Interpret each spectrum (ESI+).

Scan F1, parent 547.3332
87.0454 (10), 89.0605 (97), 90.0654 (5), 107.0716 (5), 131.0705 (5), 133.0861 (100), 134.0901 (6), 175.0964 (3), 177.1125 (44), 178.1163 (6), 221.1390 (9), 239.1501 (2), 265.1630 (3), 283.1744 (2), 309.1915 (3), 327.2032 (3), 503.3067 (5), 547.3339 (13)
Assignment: Composition C24H51O13+; not identified further. Estimated probability 0.99. Eluted at 153 s.
Peak formulas, by exact mass: m/z 547.3339 C24H51O13+ precursor | m/z 503.3067 C22H47O12+ (loss of C2H4O) | m/z 221.1390 C10H21O5+ | m/z 177.1125 C8H17O4+ | m/z 133.0861 C6H13O3+ | m/z 131.0705 C6H11O3+ | m/z 89.0605 C4H9O2+

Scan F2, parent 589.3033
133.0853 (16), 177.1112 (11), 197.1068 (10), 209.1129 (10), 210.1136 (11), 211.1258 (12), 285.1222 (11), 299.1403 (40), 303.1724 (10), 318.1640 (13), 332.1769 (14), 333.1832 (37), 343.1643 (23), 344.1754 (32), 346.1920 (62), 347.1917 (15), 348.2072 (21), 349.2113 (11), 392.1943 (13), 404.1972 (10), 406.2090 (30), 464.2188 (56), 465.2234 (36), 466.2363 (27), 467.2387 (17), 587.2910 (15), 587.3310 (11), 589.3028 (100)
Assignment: C33H41N4O6+; most likely C33H40N4O6 as [M+H]+. No structure assigned. Estimated probability 0.91. Eluted at 200 s.
Peak formulas, by exact mass: m/z 589.3028 C33H41N4O6+ precursor | m/z 464.2188 C26H30N3O5+ | m/z 406.2090 C21H30N2O6+• | m/z 404.1972 C24H26N3O3+ | m/z 392.1943 C20H28N2O6+• | m/z 348.2072 C22H26N3O+ | m/z 346.1920 C22H24N3O+ | m/z 344.1754 C22H22N3O+ | m/z 333.1832 C18H25N2O4+ | m/z 332.1769 C21H22N3O+ | m/z 303.1724 C17H23N2O3+ | m/z 299.1403 C17H19N2O3+ | m/z 285.1222 C13H19NO6+• | m/z 210.1136 C11H16NO3+ | m/z 209.1129 C7H17N2O5+
Ranked candidates for C33H40N4O6 [M+H]+: CC=C1C(=CC2=NC(=Cc3[nH]c(CC4NC(=O)C(CC)=C4C)c(C)c3CCC(=O)O)C(CCC(=O)O)=C2C)NC(=O)C1C (in silico) (12%) | other (88%)

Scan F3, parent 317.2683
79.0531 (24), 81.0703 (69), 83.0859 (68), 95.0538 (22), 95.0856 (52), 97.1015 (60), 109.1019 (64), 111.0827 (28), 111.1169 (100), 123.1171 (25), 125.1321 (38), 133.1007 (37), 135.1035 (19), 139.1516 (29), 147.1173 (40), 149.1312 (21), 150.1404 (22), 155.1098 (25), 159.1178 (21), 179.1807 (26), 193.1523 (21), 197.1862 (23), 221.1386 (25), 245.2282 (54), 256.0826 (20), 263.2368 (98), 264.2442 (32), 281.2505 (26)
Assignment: C18H37O4+; most likely C18H36O4 as [M+H]+. No structure assigned. Estimated probability 0.90. Eluted at 224 s.
Peak formulas, by exact mass: m/z 263.2368 C18H31O+ (loss of 3 H2O) | m/z 245.2282 C18H29+ (loss of H8O4) | m/z 159.1178 C12H15+ | m/z 147.1173 C11H15+ | m/z 133.1007 C10H13+ | m/z 125.1321 C9H17+ | m/z 123.1171 C9H15+ | m/z 111.1169 C8H15+ | m/z 109.1019 C8H13+ | m/z 97.1015 C7H13+ | m/z 95.0856 C7H11+ | m/z 83.0859 C6H11+ | m/z 81.0703 C6H9+
Ranked candidates for C18H36O4 [M+H]+: 9,18-dihydroxyoctadecanoic acid, O=C(O)CCCCCCCC(O)CCCCCCCCCO (6%) | 9,10-Dihydroxystearic acid, CCCCCCCCC(O)C(O)CCCCCCCC(=O)O (5%) | other (89%)

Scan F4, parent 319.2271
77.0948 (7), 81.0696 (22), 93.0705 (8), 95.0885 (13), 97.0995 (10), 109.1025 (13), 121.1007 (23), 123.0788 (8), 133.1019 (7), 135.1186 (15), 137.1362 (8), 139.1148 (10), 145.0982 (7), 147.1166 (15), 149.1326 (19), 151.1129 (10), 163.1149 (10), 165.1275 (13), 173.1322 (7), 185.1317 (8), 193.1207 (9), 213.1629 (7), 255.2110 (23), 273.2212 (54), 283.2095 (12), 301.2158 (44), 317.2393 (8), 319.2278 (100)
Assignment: Composition C20H31O3+; not identified further. Class: Prenol lipids. Estimated probability 1.00. Eluted at 242 s.
Peak formulas, by exact mass: m/z 319.2278 C20H31O3+ precursor | m/z 301.2158 C20H29O2+ (loss of H2O) | m/z 273.2212 C19H29O+ (loss of CH2O2) | m/z 255.2110 C19H27+ (loss of CH2O2 + H2O) | m/z 173.1322 C13H17+ | m/z 165.1275 C11H17O+ | m/z 151.1129 C10H15O+ | m/z 149.1326 C11H17+ | m/z 147.1166 C11H15+ | m/z 133.1019 C10H13+ | m/z 121.1007 C9H13+ | m/z 93.0705 C7H9+ | m/z 81.0696 C6H9+
Ranked candidates for C20H30O3 [M+H]+: Isosteviol, CC12CCC3C(CCC4C(C)(C(=O)O)CCCC34C)(CC1=O)C2 (25%) | Steviol, C=C1CC23CCC4C(C)(C(=O)O)CCCC4(C)C2CCC1(O)C3 (11%) | other (64%)

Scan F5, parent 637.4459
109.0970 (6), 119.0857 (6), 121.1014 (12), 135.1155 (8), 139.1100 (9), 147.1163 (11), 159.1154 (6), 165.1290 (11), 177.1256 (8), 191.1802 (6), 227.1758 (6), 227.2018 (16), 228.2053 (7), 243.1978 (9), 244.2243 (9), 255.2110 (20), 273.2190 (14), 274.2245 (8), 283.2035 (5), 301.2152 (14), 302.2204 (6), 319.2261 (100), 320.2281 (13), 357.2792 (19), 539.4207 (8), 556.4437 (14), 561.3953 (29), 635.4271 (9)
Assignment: Composition C40H61O6+; not identified further. Estimated probability 0.99. Eluted at 244 s.
Peak formulas, by exact mass: m/z 561.3953 C37H53O4+ (loss of C3H8O2) | m/z 357.2792 C24H37O2+ | m/z 319.2261 C20H31O3+ | m/z 255.2110 C19H27+ | m/z 227.2018 C14H27O2+ | m/z 191.1802 C14H23+ | m/z 147.1163 C11H15+ | m/z 121.1014 C9H13+ | m/z 119.0857 C9H11+

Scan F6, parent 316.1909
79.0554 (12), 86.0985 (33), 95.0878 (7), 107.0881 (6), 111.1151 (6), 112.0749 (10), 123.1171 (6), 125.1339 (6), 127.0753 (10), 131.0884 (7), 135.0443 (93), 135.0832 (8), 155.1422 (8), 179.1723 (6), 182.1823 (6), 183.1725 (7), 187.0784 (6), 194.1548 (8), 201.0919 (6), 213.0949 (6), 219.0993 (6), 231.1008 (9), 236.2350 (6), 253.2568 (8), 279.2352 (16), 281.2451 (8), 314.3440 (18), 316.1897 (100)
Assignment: Composition C19H26NO3+; not identified further. Estimated probability 0.99. Eluted at 259 s.
Peak formulas, by exact mass: m/z 316.1897 C19H26NO3+ precursor | m/z 201.0919 C13H13O2+ | m/z 194.1548 C12H20NO+ | m/z 135.0443 C8H7O2+ | m/z 127.0753 C7H11O2+ | m/z 123.1171 C9H15+ | m/z 79.0554 C6H7+

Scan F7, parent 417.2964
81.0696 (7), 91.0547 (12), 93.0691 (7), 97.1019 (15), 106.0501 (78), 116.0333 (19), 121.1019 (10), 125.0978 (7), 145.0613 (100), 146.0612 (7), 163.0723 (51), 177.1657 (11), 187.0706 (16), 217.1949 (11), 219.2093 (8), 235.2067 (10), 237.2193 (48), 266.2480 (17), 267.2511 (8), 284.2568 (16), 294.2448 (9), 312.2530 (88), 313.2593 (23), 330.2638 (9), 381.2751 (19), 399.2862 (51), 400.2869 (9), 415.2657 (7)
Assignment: C21H41N2O6+; most likely C21H40N2O6 as [M+H]+. No structure assigned. Estimated probability 0.96. Eluted at 262 s.
Peak formulas, by exact mass: m/z 399.2862 C21H39N2O5+ (loss of H2O) | m/z 381.2751 C21H37N2O4+ (loss of 2 H2O) | m/z 330.2638 C18H36NO4+ (loss of C3H5NO2) | m/z 312.2530 C18H34NO3+ | m/z 294.2448 C18H32NO2+ | m/z 266.2480 C17H32NO+ | m/z 235.2067 C16H27O+ | m/z 217.1949 C16H25+ | m/z 163.0723 C5H11N2O4+ | m/z 146.0612 C9H8NO+ | m/z 145.0613 C5H9N2O3+ | m/z 121.1019 C9H13+ | m/z 106.0501 C3H8NO3+ | m/z 97.1019 C7H13+ | m/z 91.0547 C7H7+ | m/z 81.0696 C6H9+
Ranked candidates for C21H40N2O6 [M+H]+: CCCCCCCCCCCCCC(O)CC(=O)NCC(=O)NC(CO)C(=O)O (in silico) (15%) | CC(C)CCCCCCCCCCC(O)CC(=O)NCC(=O)NC(CO)C(=O)O (in silico) (6%) | other (79%)

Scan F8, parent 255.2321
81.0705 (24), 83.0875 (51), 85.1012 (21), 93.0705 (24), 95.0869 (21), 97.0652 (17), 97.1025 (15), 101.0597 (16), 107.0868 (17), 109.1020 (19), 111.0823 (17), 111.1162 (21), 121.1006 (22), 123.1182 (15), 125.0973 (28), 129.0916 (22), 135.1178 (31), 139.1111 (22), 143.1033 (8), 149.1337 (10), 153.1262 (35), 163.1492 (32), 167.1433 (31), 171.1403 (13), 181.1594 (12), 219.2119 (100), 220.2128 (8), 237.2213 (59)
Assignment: Composition C16H31O2+; not identified further. Estimated probability 1.00. Eluted at 271 s.
Peak formulas, by exact mass: m/z 237.2213 C16H29O+ (loss of H2O) | m/z 219.2119 C16H27+ (loss of 2 H2O) | m/z 181.1594 C12H21O+ (loss of C4H10O) | m/z 167.1433 C11H19O+ (loss of C5H12O) | m/z 135.1178 C10H15+ | m/z 129.0916 C7H13O2+ | m/z 125.0973 C8H13O+ | m/z 121.1006 C9H13+ | m/z 111.1162 C8H15+ | m/z 109.1020 C8H13+ | m/z 107.0868 C8H11+ | m/z 101.0597 C5H9O2+ | m/z 97.0652 C6H9O+ | m/z 93.0705 C7H9+ | m/z 85.1012 C6H13+ | m/z 81.0705 C6H9+

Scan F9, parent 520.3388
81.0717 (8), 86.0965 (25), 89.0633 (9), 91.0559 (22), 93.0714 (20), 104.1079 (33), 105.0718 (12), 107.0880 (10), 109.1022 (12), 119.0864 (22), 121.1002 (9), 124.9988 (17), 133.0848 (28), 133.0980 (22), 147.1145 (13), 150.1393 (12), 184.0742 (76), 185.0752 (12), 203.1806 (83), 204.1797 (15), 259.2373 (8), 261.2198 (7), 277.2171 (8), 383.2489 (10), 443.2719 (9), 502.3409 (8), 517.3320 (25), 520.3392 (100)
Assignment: Level 3: LPC 18:2 | C26H50NO7P | [M+H]+. The chain is known only by its carbons and double bonds. Eluted at 274 s.
Peak formulas, by exact mass: m/z 520.3392 C26H51NO7P+ precursor | m/z 277.2171 C18H29O2+ | m/z 203.1806 C15H23+ | m/z 184.0742 C5H15NO4P+ | m/z 119.0864 C9H11+ | m/z 109.1022 C8H13+ | m/z 104.1079 C5H14NO+ | m/z 86.0965 C5H12N+

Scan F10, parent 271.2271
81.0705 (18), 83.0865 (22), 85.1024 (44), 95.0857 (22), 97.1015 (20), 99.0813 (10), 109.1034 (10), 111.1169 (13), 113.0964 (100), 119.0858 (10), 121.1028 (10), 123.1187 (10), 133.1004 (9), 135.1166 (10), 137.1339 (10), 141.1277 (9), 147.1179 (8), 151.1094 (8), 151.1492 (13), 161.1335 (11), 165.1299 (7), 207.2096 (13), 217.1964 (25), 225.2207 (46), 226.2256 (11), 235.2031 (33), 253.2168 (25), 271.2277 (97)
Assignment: C16H31O3+; most likely C16H30O3 as [M+H]+. No structure assigned. Estimated probability 0.95. Eluted at 282 s.
Peak formulas, by exact mass: m/z 271.2277 C16H31O3+ precursor | m/z 253.2168 C16H29O2+ (loss of H2O) | m/z 217.1964 C16H25+ (loss of 3 H2O) | m/z 151.1492 C11H19+ | m/z 147.1179 C11H15+ | m/z 141.1277 C9H17O+ | m/z 135.1166 C10H15+ | m/z 119.0858 C9H11+ | m/z 113.0964 C7H13O+ | m/z 111.1169 C8H15+ | m/z 99.0813 C6H11O+ | m/z 97.1015 C7H13+ | m/z 95.0857 C7H11+ | m/z 85.1024 C6H13+ | m/z 83.0865 C6H11+ | m/z 81.0705 C6H9+
Ranked candidates for C16H30O3 [M+H]+: 10-keto palmitic acid, CCCCCCC(=O)CCCCCCCCC(=O)O (27%) | other (73%)

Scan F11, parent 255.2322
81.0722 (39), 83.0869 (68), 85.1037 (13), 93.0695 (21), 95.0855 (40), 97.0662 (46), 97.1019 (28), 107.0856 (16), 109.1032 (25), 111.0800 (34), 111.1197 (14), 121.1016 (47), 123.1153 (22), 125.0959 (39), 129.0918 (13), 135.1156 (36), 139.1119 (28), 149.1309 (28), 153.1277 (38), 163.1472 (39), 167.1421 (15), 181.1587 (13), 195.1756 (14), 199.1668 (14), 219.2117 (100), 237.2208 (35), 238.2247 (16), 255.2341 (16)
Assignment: Composition C16H31O2+; not identified further. Estimated probability 1.00. Eluted at 364 s.
Peak formulas, by exact mass: m/z 255.2341 C16H31O2+ precursor | m/z 237.2208 C16H29O+ (loss of H2O) | m/z 219.2117 C16H27+ (loss of 2 H2O) | m/z 195.1756 C13H23O+ (loss of C3H8O) | m/z 181.1587 C12H21O+ (loss of C4H10O) | m/z 153.1277 C10H17O+ | m/z 139.1119 C9H15O+ | m/z 129.0918 C7H13O2+ | m/z 125.0959 C8H13O+ | m/z 121.1016 C9H13+ | m/z 111.0800 C7H11O+ | m/z 107.0856 C8H11+ | m/z 97.1019 C7H13+ | m/z 95.0855 C7H11+ | m/z 93.0695 C7H9+

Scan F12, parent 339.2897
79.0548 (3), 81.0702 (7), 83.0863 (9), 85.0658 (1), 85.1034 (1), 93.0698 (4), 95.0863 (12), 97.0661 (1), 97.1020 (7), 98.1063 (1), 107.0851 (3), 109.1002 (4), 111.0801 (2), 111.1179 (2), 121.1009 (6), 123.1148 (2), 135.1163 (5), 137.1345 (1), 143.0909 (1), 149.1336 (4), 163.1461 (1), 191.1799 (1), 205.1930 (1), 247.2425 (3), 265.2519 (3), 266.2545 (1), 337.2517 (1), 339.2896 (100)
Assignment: Composition C21H39O3+; not identified further. Estimated probability 1.00. Eluted at 365 s.
Peak formulas, by exact mass: m/z 339.2896 C21H39O3+ precursor | m/z 247.2425 C18H31+ (loss of C3H8O3) | m/z 191.1799 C14H23+ | m/z 149.1336 C11H17+ | m/z 135.1163 C10H15+ | m/z 121.1009 C9H13+ | m/z 111.1179 C8H15+ | m/z 111.0801 C7H11O+ | m/z 107.0851 C8H11+ | m/z 97.1020 C7H13+ | m/z 95.0863 C7H11+ | m/z 93.0698 C7H9+ | m/z 85.0658 C5H9O+ | m/z 83.0863 C6H11+ | m/z 81.0702 C6H9+ | m/z 79.0548 C6H7+

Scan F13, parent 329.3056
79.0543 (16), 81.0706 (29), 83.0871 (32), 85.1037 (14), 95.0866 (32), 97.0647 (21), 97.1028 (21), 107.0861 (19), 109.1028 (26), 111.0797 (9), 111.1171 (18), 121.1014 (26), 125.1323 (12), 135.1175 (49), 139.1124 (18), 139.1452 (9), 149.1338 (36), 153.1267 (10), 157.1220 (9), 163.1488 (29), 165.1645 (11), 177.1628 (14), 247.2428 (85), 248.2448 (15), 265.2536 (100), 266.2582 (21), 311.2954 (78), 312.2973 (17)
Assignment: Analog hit: MG 18:1 | [M+H]+ | delta -27.9949 | -CO. So [M+H]+ of C20H40O3. The link is tentative. Eluted at 393 s.
Peak formulas, by exact mass: m/z 311.2954 C20H39O2+ (loss of H2O) | m/z 265.2536 C18H33O+ (loss of C2H8O2) | m/z 247.2428 C18H31+ (loss of C2H10O3) | m/z 165.1645 C12H21+ | m/z 163.1488 C12H19+ | m/z 157.1220 C9H17O2+ | m/z 149.1338 C11H17+ | m/z 139.1124 C9H15O+ | m/z 135.1175 C10H15+ | m/z 125.1323 C9H17+ | m/z 121.1014 C9H13+ | m/z 111.1171 C8H15+ | m/z 107.0861 C8H11+ | m/z 97.0647 C6H9O+ | m/z 95.0866 C7H11+ | m/z 81.0706 C6H9+

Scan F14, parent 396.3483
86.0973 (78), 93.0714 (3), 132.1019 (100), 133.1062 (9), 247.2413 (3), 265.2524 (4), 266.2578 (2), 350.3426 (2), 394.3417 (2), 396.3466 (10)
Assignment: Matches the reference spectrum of FA 18:1 amide of leucine: C24H45NO3, ion [M+H]+. Eluted at 398 s.
Peak formulas, by exact mass: m/z 396.3466 C24H46NO3+ precursor | m/z 350.3426 C23H44NO+ (loss of CH2O2) | m/z 265.2524 C18H33O+ | m/z 132.1019 C6H14NO2+ | m/z 86.0973 C5H12N+

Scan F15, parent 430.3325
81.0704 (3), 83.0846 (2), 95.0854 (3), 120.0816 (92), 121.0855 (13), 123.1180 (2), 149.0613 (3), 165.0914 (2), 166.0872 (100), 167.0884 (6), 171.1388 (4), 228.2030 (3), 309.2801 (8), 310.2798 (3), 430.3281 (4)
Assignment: C27H44NO3+; most likely C27H43NO3 as [M+H]+. No structure assigned. Class: Carboxylic acids and derivatives. Estimated probability 0.96. Eluted at 399 s.
Peak formulas, by exact mass: m/z 430.3281 C27H44NO3+ precursor | m/z 309.2801 C20H37O2+ | m/z 171.1388 C10H19O2+ | m/z 166.0872 C9H12NO2+ | m/z 120.0816 C8H10N+

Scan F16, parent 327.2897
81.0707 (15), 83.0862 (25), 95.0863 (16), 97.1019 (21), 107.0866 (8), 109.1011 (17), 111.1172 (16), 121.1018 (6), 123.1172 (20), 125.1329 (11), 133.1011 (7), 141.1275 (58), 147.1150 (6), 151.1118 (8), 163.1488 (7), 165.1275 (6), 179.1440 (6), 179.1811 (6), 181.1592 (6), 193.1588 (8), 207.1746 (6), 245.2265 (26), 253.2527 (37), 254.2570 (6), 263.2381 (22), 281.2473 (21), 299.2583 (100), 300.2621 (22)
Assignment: C20H39O3+; most likely C20H38O3 as [M+H]+. No structure assigned. Estimated probability 0.98. Eluted at 403 s.
Peak formulas, by exact mass: m/z 299.2583 C18H35O3+ (loss of C2H4) | m/z 281.2473 C18H33O2+ (loss of C2H6O) | m/z 263.2381 C18H31O+ (loss of C2H8O2) | m/z 253.2527 C17H33O+ (loss of C3H6O2) | m/z 245.2265 C18H29+ (loss of C2H10O3) | m/z 181.1592 C12H21O+ | m/z 179.1440 C12H19O+ | m/z 165.1275 C11H17O+ | m/z 163.1488 C12H19+ | m/z 151.1118 C10H15O+ | m/z 141.1275 C9H17O+ | m/z 133.1011 C10H13+ | m/z 125.1329 C9H17+ | m/z 123.1172 C9H15+ | m/z 121.1018 C9H13+ | m/z 111.1172 C8H15+ | m/z 109.1011 C8H13+ | m/z 107.0866 C8H11+ | m/z 97.1019 C7H13+ | m/z 95.0863 C7H11+ | m/z 83.0862 C6H11+ | m/z 81.0707 C6H9+
Ranked candidates for C20H38O3 [M+H]+: ethyl 10-oxooctadecanoate, CCCCCCCCC(=O)CCCCCCCCC(=O)OCC (25%) | other (75%)

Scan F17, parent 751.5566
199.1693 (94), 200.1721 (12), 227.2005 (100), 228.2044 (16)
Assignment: Composition C40H79O12+; not identified further. This ion alone may not settle the call. Estimated probability 0.95. Eluted at 441 s.
Peak formulas, by exact mass: m/z 227.2005 C14H27O2+ | m/z 199.1693 C12H23O2+

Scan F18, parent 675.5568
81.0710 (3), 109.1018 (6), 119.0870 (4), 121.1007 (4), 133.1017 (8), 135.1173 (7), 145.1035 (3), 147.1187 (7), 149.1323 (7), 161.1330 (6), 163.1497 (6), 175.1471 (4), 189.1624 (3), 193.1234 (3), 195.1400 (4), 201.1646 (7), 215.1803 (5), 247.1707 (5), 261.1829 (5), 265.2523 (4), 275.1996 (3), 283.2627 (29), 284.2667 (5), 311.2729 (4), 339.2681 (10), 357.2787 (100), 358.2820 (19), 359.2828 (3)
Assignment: Composition C42H75O6+; not identified further. Class: Steroids and steroid derivatives. Estimated probability 0.90. Eluted at 480 s.
Peak formulas, by exact mass: m/z 357.2787 C24H37O2+ | m/z 339.2681 C24H35O+ | m/z 311.2729 C23H35+ | m/z 283.2627 C18H35O2+ | m/z 265.2523 C18H33O+ | m/z 247.1707 C16H23O2+ | m/z 215.1803 C16H23+ | m/z 201.1646 C15H21+ | m/z 161.1330 C12H17+ | m/z 149.1323 C11H17+ | m/z 135.1173 C10H15+ | m/z 133.1017 C10H13+ | m/z 121.1007 C9H13+ | m/z 109.1018 C8H13+

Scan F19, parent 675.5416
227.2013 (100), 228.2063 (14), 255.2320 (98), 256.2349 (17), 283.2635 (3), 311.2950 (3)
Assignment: Composition C38H75O9+; not identified further. This ion alone may not settle the call. Estimated probability 0.90. Eluted at 514 s.
Peak formulas, by exact mass: m/z 255.2320 C16H31O2+ | m/z 227.2013 C14H27O2+

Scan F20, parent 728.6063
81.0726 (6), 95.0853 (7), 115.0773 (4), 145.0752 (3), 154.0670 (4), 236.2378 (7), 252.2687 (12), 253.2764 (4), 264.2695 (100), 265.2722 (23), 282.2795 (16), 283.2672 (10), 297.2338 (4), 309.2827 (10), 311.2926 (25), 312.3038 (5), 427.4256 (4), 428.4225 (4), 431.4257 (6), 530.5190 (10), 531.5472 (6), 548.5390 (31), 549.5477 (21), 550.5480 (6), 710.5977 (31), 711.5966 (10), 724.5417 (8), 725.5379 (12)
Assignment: HexCer 18:1;O2/18:0, C42H81NO8, [M+H]+; hexosylceramide by its class-specific fragments. Eluted at 519 s.
Peak formulas, by exact mass: m/z 710.5977 C42H80NO7+ (loss of H2O) | m/z 548.5390 C36H70NO2+ | m/z 431.4257 C30H55O+ | m/z 282.2795 C18H36NO+ | m/z 264.2695 C18H34N+ | m/z 252.2687 C17H34N+ | m/z 236.2378 C16H30N+ | m/z 95.0853 C7H11+

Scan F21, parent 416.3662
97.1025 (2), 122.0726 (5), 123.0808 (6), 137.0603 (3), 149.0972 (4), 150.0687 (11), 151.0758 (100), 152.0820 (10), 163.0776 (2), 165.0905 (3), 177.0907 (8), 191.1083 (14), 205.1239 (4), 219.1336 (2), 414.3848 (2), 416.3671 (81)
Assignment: Unknown. Eluted at 532 s.

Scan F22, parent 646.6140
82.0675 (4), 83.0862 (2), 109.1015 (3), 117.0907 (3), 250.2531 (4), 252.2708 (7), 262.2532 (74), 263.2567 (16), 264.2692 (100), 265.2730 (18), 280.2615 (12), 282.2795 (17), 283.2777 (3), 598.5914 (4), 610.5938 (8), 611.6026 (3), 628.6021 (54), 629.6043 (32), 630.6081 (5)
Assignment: [M+H]+ of Cer 42:3;O2, C42H79NO3 (rule-based lipid annotation). Eluted at 541 s.
Peak formulas, by exact mass: m/z 628.6021 C42H78NO2+ (loss of H2O) | m/z 610.5938 C42H76NO+ (loss of 2 H2O) | m/z 282.2795 C18H36NO+ | m/z 264.2692 C18H34N+ | m/z 262.2532 C18H32N+ | m/z 250.2531 C17H32N+

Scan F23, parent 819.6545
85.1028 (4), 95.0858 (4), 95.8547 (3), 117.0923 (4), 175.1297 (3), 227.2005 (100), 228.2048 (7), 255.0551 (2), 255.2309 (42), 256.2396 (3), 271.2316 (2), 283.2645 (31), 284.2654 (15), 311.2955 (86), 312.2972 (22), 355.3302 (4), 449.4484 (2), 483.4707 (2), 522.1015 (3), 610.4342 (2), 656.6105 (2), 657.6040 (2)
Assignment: No annotation. Eluted at 562 s.

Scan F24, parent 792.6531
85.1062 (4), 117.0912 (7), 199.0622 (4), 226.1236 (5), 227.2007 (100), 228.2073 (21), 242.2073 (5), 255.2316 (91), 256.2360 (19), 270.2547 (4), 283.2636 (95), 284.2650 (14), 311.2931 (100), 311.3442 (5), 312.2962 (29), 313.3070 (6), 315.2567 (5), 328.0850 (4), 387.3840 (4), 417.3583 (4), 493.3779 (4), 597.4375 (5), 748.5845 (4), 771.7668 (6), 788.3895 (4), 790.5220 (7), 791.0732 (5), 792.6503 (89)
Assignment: Unknown. Eluted at 566 s.

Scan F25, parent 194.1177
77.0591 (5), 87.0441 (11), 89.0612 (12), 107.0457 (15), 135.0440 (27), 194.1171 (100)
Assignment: Composition C11H16NO2+; not identified further. Estimated probability 0.99. Eluted at 735 s.
Peak formulas, by exact mass: m/z 194.1171 C11H16NO2+ precursor | m/z 135.0440 C8H7O2+ (loss of C3H9N) | m/z 87.0441 C4H7O2+ | m/z 77.0591 C3H9O2+

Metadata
Sample origin: Homo sapiens
Acquired on: maXis
Material: feces (swab extract)
Extract: 90% ethanol
Study: AMG 500 09202016
Repository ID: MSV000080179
